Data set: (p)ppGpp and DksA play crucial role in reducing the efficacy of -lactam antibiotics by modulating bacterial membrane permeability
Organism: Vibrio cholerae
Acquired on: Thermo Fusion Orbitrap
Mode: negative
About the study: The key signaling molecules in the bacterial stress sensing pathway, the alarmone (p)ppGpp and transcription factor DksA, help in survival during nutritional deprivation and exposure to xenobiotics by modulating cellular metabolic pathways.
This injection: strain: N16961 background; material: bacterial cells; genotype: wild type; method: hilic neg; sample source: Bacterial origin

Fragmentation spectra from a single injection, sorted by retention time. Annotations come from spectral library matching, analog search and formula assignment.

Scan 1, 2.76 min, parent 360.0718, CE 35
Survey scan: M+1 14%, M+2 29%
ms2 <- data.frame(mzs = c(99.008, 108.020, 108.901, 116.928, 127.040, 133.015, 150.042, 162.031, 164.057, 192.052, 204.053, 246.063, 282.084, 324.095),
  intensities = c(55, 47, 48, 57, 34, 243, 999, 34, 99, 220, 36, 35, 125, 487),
  ann = c("C4H3O3-", "C4H2N3O-", NA, NA, NA, NA, "C5H4N5O-", NA, "C6H6N5O- (loss of C6H9ClO5)", "C7H6N5O2- (loss of C5H9ClO4)", NA, NA, "C10H12N5O5- (loss of C2H3ClO)", "C12H14N5O6- (loss of HCl)"))
Call: Likely formula C12H15N5O6 ([M+Cl]-, ion C12H15ClN5O6-). Likely class: Purine nucleosides.
Ranked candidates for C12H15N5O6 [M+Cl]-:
CC(=O)OCC1OC(n2cnc3c(=O)[nH]c(N)nc32)C(O)C1O 18%
CC(=O)Nc1nc2c(ncn2C2OC(CO)C(O)C2O)c(=O)[nH]1 6%
other 76%

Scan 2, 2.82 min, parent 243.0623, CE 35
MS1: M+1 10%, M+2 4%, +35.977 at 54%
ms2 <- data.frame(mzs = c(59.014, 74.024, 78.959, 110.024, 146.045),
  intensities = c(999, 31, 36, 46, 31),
  ann = c("C2H3O2- (loss of C7H8N2O4)", NA, NA, "C5H4NO2- (loss of C4H7NO4)", NA))
Call: Likely formula C9H12N2O6 ([M-H]-, ion C9H11N2O6-).
Ranked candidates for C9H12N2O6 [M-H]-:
Pseudouridine, O=c1[nH]cc(C2OC(CO)C(O)C2O)c(=O)[nH]1 34%
O=c1cc(C2OC(CO)C(O)C2O)[nH]c(=O)[nH]1 4%
other 62%

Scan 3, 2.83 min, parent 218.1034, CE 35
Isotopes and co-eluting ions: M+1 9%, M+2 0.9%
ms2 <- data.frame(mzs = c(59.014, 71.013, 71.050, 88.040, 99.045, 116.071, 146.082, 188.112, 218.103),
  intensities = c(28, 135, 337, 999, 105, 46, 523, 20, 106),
  ann = c("C2H3O2- acetate or sugar cross-ring ion", "C3H3O2- (loss of C6H13NO3)", "C4H7O- from *C(C)(C)CO", "C3H6NO2- (loss of C6H10O3)", "C5H7O2- (loss of C4H9NO3)", "C5H10NO2- (loss of C4H6O3)", "C6H12NO3- from *NC(=O)C(O)C(C)(C)CO", NA, "C9H16NO5- (precursor)"))
Call: [M-H]-, C9H17NO5, CC(C)(CO)C(O)C(=O)NCCC(=O)O, pantothenic acid [level 2]. Class: Organic oxygen compounds / Organooxygen compounds.

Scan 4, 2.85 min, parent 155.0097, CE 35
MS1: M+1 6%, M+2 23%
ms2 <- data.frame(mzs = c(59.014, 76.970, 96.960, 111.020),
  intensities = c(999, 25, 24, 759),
  ann = c("C2H3O2- (loss of C3N2O2)", NA, NA, "C4H3N2O2- (loss of CO2)"))
Call: Ion formula C5H3N2O4-; adduct and structure open.

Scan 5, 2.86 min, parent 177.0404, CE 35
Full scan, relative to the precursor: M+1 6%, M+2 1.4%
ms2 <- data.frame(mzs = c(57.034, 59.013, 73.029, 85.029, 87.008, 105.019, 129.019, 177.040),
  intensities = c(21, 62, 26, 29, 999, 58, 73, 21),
  ann = c("C3H5O- (loss of C3H4O5)", "C2H3O2- acetate or sugar cross-ring ion", "C3H5O2- (loss of C3H4O4)", "C4H5O2- (loss of C2H4O4)", "C3H3O3- (loss of C3H6O3)", NA, "C5H5O4- (loss of CH4O2)", "C6H9O6- (precursor)"))
Call: [M-H]-, C6H10O6, O=C(O)C(=O)CC(O)C(O)CO, 2-keto-3-deoxy-d-gluconic acid [level 2]. Belongs to Keto acids and derivatives.

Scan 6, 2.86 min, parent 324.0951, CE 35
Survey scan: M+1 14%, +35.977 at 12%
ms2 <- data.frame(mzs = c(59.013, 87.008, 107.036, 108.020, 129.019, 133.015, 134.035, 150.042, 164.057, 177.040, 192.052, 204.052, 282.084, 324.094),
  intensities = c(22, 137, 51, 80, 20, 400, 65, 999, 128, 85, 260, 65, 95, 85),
  ann = c(NA, "C3H3O3-", "C4H3N4-", "C4H2N3O-", NA, NA, "C6H4N3O- (loss of C6H10N2O5)", "C5H4N5O- (loss of C7H10O5)", "C6H6N5O- (loss of C6H8O5)", NA, "C7H6N5O2- (loss of C5H8O4)", "C8H6N5O2- (loss of C4H8O4)", "C10H12N5O5- (loss of C2H2O)", "C12H14N5O6- (precursor)"))
Call: Ion formula C12H14N5O6-; adduct and structure open. Likely class: Purine nucleosides.

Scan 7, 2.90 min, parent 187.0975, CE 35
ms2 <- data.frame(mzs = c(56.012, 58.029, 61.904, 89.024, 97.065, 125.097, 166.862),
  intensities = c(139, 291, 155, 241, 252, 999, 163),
  ann = c(NA, NA, NA, "C3H5O3- (loss of C6H10O)", "C6H9O- (loss of C3H6O3)", "C8H13O- (loss of CH2O3)", NA))
Call: Ion formula C9H15O4-; adduct and structure open.

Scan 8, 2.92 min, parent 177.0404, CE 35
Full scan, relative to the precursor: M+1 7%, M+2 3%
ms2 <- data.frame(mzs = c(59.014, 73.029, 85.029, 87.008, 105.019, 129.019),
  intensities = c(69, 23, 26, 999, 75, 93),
  ann = c("C2H3O2- acetate or sugar cross-ring ion", "C3H5O2- (loss of C3H4O4)", "C4H5O2- (loss of C2H4O4)", "C3H3O3- (loss of C3H6O3)", NA, "C5H5O4- (loss of CH4O2)"))
Call: Level 2: 2-keto-3-deoxy-d-gluconic acid | C6H10O6 | [M-H]- | O=C(O)C(=O)CC(O)C(O)CO. (Keto acids and derivatives)

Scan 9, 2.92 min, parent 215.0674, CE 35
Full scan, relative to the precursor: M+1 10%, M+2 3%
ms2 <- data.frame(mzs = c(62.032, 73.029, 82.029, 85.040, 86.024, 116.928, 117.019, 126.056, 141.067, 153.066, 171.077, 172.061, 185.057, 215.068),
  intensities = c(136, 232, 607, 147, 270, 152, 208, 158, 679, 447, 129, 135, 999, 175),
  ann = c(NA, "C3H5O2- (loss of C5H6N2O3)", "C4H4NO- (loss of C4H7NO4)", "C3H5N2O- (loss of C5H6O4)", "C3H4NO2- (loss of C5H7NO3)", NA, "C4H5O4- (loss of C4H6N2O)", "C6H8NO2- (loss of C2H3NO3)", "C6H9N2O2- (loss of C2H2O3)", "C7H9N2O2- (loss of CH2O3)", "C7H11N2O3- (loss of CO2)", "C7H10NO4- (loss of HNCO)", "C7H9N2O4- (loss of CH2O)", "C8H11N2O5- (precursor)"))
Call: Likely formula C8H12N2O5 ([M-H]-, ion C8H11N2O5-).
Ranked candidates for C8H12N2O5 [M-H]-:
O=C1CCC(C(=O)NC(CO)C(=O)O)N1 18%
other 82%

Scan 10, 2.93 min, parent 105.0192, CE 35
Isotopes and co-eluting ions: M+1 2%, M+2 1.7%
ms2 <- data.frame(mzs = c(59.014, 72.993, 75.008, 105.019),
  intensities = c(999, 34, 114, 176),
  ann = c("C2H3O2- (loss of CH2O2)", NA, "C2H3O3- (loss of CH2O)", "C3H5O4- (precursor)"))
Call: Ion formula C3H5O4-; adduct and structure open.

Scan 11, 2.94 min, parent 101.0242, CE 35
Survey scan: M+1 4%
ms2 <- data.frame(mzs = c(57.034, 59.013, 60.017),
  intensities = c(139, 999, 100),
  ann = c("C3H5O- (loss of CO2)", "C2H3O2- (loss of C2H2O)", NA))
Call: Ion formula C4H5O3-; adduct and structure open.

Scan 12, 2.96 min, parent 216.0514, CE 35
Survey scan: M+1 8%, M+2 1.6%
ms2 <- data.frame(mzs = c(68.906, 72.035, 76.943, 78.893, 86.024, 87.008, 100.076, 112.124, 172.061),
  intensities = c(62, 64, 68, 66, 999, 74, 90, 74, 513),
  ann = c(NA, NA, NA, NA, "C3H4NO2- (loss of C5H6O4)", "C3H3O3- (loss of C5H7NO3)", "C5H10NO- (loss of C3O5)", NA, "C7H10NO4- (loss of CO2)"))
Call: Likely formula C8H11NO6 ([M-H]-, ion C8H10NO6-). Likely class: Carboxylic acids and derivatives.
Ranked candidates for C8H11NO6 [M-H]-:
2-(2-oxopropanoylamino)pentanedioic acid, CC(=O)C(=O)NC(CCC(=O)O)C(=O)O 34%
O=C(O)CCCNC(=O)C(=O)CC(=O)O (in silico) 13%
other 53%

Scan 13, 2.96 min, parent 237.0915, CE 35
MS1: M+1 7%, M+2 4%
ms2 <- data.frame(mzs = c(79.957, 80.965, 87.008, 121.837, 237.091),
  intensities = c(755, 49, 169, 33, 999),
  ann = c(NA, "HO3S- (loss of C8H16N2O)", "C3H3O3- (loss of C5H14N2OS)", NA, "C8H17N2O4S- (precursor)"))
Call: Likely formula C8H18N2O4S ([M-H]-, ion C8H17N2O4S-).
Ranked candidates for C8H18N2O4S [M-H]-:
4-(2-Hydroxyethyl)-1-piperazineethanesulfonic acid, O=S(=O)(O)CCN1CCN(CCO)CC1 32%
other 68%

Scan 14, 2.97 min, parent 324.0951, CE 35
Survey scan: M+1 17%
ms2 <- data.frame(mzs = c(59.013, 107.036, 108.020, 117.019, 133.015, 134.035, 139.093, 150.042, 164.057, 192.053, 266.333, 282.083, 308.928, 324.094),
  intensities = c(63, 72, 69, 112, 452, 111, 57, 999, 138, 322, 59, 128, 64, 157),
  ann = c("C2H3O2-", "C4H3N4-", "C4H2N3O-", "C4H5O4-", NA, "C6H4N3O- (loss of C6H10N2O5)", NA, "C5H4N5O- (loss of C7H10O5)", "C6H6N5O- (loss of C6H8O5)", "C7H6N5O2- (loss of C5H8O4)", NA, "C10H12N5O5- (loss of C2H2O)", NA, "C12H14N5O6- (precursor)"))
Call: Likely formula C12H15N5O6 ([M-H]-, ion C12H14N5O6-). Likely class: Purine nucleosides.
Ranked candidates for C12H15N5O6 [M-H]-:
CC(=O)NC1=NC(=O)C2N=CN(C3OC(CO)C(O)C3O)C2=N1 24%
CC(=O)OCC1OC(n2cnc3c(=O)[nH]c(N)nc32)C(O)C1O 4%
other 72%

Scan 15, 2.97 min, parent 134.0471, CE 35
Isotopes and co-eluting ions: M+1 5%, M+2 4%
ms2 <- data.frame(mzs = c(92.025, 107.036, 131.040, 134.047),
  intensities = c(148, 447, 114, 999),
  ann = c("C4H2N3- (loss of CH2N2)", "C4H3N4- (loss of HCN)", NA, "C5H4N5- (precursor)"))
Call: Likely formula C5H5N5 ([M-H]-, ion C5H4N5-).
Ranked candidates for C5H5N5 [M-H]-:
Adenine, Nc1nc[nH]c2ncnc1-2 32%
1H-Pyrazolo[3,4-d]pyrimidin-4-amine, Nc1ncnc2[nH]ncc12 5%
other 63%

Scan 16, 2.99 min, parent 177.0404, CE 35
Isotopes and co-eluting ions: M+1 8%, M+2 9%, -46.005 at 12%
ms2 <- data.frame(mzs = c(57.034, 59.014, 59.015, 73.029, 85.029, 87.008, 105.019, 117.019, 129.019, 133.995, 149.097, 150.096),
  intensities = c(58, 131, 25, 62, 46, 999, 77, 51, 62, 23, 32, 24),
  ann = c("C3H5O- (loss of C3H4O5)", "C2H3O2- acetate or sugar cross-ring ion", NA, "C3H5O2- (loss of C3H4O4)", "C4H5O2- (loss of C2H4O4)", "C3H3O3- (loss of C3H6O3)", NA, NA, "C5H5O4- (loss of CH4O2)", NA, NA, NA))
Call: Level 2: 2-keto-3-deoxy-d-gluconic acid | C6H10O6 | [M-H]- | O=C(O)C(=O)CC(O)C(O)CO. Class: Organic acids and derivatives / Keto acids and derivatives.

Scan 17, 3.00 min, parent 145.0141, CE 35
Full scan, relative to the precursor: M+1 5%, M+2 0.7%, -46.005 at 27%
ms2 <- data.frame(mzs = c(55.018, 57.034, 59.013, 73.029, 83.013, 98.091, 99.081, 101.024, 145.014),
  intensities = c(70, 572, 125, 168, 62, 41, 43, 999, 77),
  ann = c("C3H3O- (loss of C2H2O4)", "C3H5O- (loss of C2O4)", "C2H3O2- (loss of C3H2O3)", "C3H5O2- (loss of C2O3)", "C4H3O2- (loss of CH2O3)", NA, NA, "C4H5O3- (loss of CO2)", "C5H5O5- (precursor)"))
Call: Ion formula C5H5O5-; adduct and structure open.

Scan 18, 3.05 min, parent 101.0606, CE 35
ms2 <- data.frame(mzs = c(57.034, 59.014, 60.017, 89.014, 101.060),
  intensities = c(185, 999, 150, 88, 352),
  ann = c("C3H5O- (loss of C2H4O)", "C2H3O2- (loss of C3H6)", NA, NA, "C5H9O2- (precursor)"))
Call: Ion formula C5H9O2-; adduct and structure open.

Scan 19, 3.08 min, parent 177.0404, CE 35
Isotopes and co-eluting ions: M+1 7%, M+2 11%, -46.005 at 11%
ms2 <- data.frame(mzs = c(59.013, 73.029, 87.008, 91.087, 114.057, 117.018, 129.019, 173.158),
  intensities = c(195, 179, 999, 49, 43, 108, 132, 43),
  ann = c("C2H3O2- (loss of C4H6O4)", "C3H5O2- (loss of C3H4O4)", "C3H3O3- (loss of C3H6O3)", NA, NA, "C4H5O4- (loss of C2H4O2)", "C5H5O4- (loss of CH4O2)", NA))
Call: Ion formula C6H9O6-; adduct and structure open.

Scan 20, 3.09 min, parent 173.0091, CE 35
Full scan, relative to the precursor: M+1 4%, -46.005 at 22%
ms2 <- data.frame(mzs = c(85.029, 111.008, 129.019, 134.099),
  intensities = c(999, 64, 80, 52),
  ann = c("C4H5O2- (loss of C2O4)", "C5H3O3- (loss of CH2O3)", "C5H5O4- (loss of CO2)", NA))
Call: Ion formula C6H5O6-; adduct and structure open. Likely class: Carboxylic acids and derivatives.

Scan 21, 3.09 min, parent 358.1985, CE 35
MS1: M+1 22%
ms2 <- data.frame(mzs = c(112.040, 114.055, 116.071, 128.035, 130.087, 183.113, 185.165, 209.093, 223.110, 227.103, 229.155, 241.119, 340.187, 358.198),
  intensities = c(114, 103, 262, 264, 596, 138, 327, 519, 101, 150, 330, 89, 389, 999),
  ann = c("C5H6NO2-", "C5H8NO2-", "C5H10NO2-", "C5H6NO3-", "C6H12NO2-", "C9H15N2O2- (loss of C7H13NO4)", "C10H21N2O- (loss of C6H7NO5)", "C10H13N2O3- (loss of C6H15NO3)", NA, "C10H15N2O4- (loss of C6H13NO2)", "C11H21N2O3- (loss of C5H7NO3)", "C11H17N2O4- (loss of C5H11NO2)", "C16H26N3O5- (loss of H2O)", "C16H28N3O6- (precursor)"))
Call: Likely formula C16H29N3O6 ([M-H]-, ion C16H28N3O6-). Likely class: Carboxylic acids and derivatives.
Ranked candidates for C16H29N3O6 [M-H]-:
Glu-Val-Ile, CCC(C)C(NC(=O)C(NC(=O)C(N)CCC(=O)O)C(C)C)C(=O)O 10%
Glu-Val-Leu, CC(C)CC(NC(=O)C(NC(=O)C(N)CCC(=O)O)C(C)C)C(=O)O 10%
other 80%

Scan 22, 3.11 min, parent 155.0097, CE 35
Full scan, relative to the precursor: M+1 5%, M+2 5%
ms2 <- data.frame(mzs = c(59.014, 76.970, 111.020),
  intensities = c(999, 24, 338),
  ann = c("C2H3O2- (loss of C3N2O2)", NA, "C4H3N2O2- (loss of CO2)"))
Call: Likely formula C5H4N2O4 ([M-H]-, ion C5H3N2O4-).
Ranked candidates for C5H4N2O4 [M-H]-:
Orotic acid, O=C(O)c1cc(O)nc(O)n1 15%
other 85%

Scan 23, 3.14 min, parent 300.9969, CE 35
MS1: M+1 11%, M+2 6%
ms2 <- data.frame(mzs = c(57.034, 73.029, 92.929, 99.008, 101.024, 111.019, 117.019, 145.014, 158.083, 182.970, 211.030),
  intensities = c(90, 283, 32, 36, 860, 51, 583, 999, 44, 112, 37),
  ann = c("C3H5O-", "C3H5O2-", NA, NA, "C4H5O3- (loss of C3H5O8P)", NA, "C4H5O4- (loss of C3H5O7P)", "C5H5O5- (loss of C2H5O6P)", NA, "C3H4O7P- (loss of C4H6O4)", NA))
Call: Formula only (level 4): C7H11O11P, [M-H]-.

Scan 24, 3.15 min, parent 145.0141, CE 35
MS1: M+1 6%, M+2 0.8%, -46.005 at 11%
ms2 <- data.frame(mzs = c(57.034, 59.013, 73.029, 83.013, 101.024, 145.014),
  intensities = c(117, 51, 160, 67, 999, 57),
  ann = c("C3H5O- (loss of C2O4)", "C2H3O2- (loss of C3H2O3)", "C3H5O2- (loss of C2O3)", "C4H3O2- (loss of CH2O3)", "C4H5O3- (loss of CO2)", "C5H5O5- (precursor)"))
Call: Ion formula C5H5O5-; adduct and structure open.

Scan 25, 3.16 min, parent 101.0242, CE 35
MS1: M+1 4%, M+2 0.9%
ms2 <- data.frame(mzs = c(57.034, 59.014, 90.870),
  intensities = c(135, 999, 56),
  ann = c("C3H5O- (loss of CO2)", "C2H3O2- (loss of C2H2O)", NA))
Call: Ion formula C4H5O3-; adduct and structure open.

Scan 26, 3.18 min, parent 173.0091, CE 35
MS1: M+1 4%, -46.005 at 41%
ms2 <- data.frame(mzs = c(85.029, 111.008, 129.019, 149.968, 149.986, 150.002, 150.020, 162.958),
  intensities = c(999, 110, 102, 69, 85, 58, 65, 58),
  ann = c("C4H5O2- (loss of C2O4)", "C5H3O3- (loss of CH2O3)", "C5H5O4- (loss of CO2)", NA, NA, NA, NA, NA))
Call: Ion formula C6H5O6-; adduct and structure open. Likely class: Carboxylic acids and derivatives.

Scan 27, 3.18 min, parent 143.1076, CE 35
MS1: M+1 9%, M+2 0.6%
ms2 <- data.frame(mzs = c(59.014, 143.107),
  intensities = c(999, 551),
  ann = c("C2H3O2- (loss of C6H12)", "C8H15O2- (precursor)"))
Call: Likely formula C8H16O2 ([M-H]-, ion C8H15O2-).
Ranked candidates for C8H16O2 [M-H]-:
Hexyl acetate, CCCCCCOC(C)=O 24%
other 76%

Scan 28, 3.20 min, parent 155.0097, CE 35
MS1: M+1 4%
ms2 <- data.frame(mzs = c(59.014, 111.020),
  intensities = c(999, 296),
  ann = c("C2H3O2- (loss of C3N2O2)", "C4H3N2O2- (loss of CO2)"))
Call: Likely formula C5H4N2O4 ([M-H]-, ion C5H3N2O4-).
Ranked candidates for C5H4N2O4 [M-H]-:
Orotic acid, O=C(O)c1cc(O)nc(O)n1 15%
other 85%

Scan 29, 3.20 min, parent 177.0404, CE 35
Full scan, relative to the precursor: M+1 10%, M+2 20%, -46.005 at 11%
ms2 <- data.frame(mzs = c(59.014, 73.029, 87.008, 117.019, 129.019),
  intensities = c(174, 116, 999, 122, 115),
  ann = c("C2H3O2- (loss of C4H6O4)", "C3H5O2- (loss of C3H4O4)", "C3H3O3- (loss of C3H6O3)", "C4H5O4- (loss of C2H4O2)", "C5H5O4- (loss of CH4O2)"))
Call: Ion formula C6H9O6-; adduct and structure open.

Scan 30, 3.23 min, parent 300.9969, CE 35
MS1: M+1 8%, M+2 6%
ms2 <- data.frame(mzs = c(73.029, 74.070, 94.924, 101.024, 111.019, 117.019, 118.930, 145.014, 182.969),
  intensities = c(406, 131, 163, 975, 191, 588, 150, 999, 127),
  ann = c("C3H5O2-", NA, NA, "C4H5O3- (loss of C3H5O8P)", NA, "C4H5O4- (loss of C3H5O7P)", NA, "C5H5O5- (loss of C2H5O6P)", "C3H4O7P- (loss of C4H6O4)"))
Call: Ion C7H10O11P-; neutral C7H11O11P, RDBE 3; structure open.

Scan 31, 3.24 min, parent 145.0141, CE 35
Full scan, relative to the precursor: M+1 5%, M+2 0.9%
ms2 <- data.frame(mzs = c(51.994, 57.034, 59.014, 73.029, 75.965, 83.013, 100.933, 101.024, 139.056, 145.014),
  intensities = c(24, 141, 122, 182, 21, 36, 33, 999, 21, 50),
  ann = c(NA, "C3H5O- (loss of C2O4)", "C2H3O2- (loss of C3H2O3)", "C3H5O2- (loss of C2O3)", NA, NA, NA, "C4H5O3- (loss of CO2)", NA, "C5H5O5- (precursor)"))
Call: Ion formula C5H5O5-; adduct and structure open.

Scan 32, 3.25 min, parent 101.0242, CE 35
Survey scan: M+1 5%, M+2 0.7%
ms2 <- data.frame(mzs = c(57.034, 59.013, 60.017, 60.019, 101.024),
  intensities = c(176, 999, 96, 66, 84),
  ann = c("C3H5O- (loss of CO2)", "C2H3O2- (loss of C2H2O)", NA, NA, "C4H5O3- (precursor)"))
Call: Ion formula C4H5O3-; adduct and structure open.

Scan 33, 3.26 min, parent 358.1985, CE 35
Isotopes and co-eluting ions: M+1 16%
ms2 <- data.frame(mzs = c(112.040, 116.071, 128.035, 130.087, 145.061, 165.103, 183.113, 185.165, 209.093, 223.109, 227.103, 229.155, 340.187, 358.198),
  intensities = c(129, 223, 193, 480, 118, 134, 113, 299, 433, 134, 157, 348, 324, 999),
  ann = c("C5H6NO2-", "C5H10NO2-", "C5H6NO3-", "C6H12NO2-", "C5H9N2O3-", "C9H13N2O- (loss of C7H15NO5)", "C9H15N2O2- (loss of C7H13NO4)", "C10H21N2O- (loss of C6H7NO5)", "C10H13N2O3- (loss of C6H15NO3)", "C11H15N2O3- (loss of C5H13NO3)", "C10H15N2O4- (loss of C6H13NO2)", "C11H21N2O3- (loss of C5H7NO3)", "C16H26N3O5- (loss of H2O)", "C16H28N3O6- (precursor)"))
Call: Likely formula C16H29N3O6 ([M-H]-, ion C16H28N3O6-). Likely class: Carboxylic acids and derivatives.
Ranked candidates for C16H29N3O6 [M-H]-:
Glu-Val-Ile, CCC(C)C(NC(=O)C(NC(=O)C(N)CCC(=O)O)C(C)C)C(=O)O 10%
Glu-Val-Leu, CC(C)CC(NC(=O)C(NC(=O)C(N)CCC(=O)O)C(C)C)C(=O)O 10%
other 80%
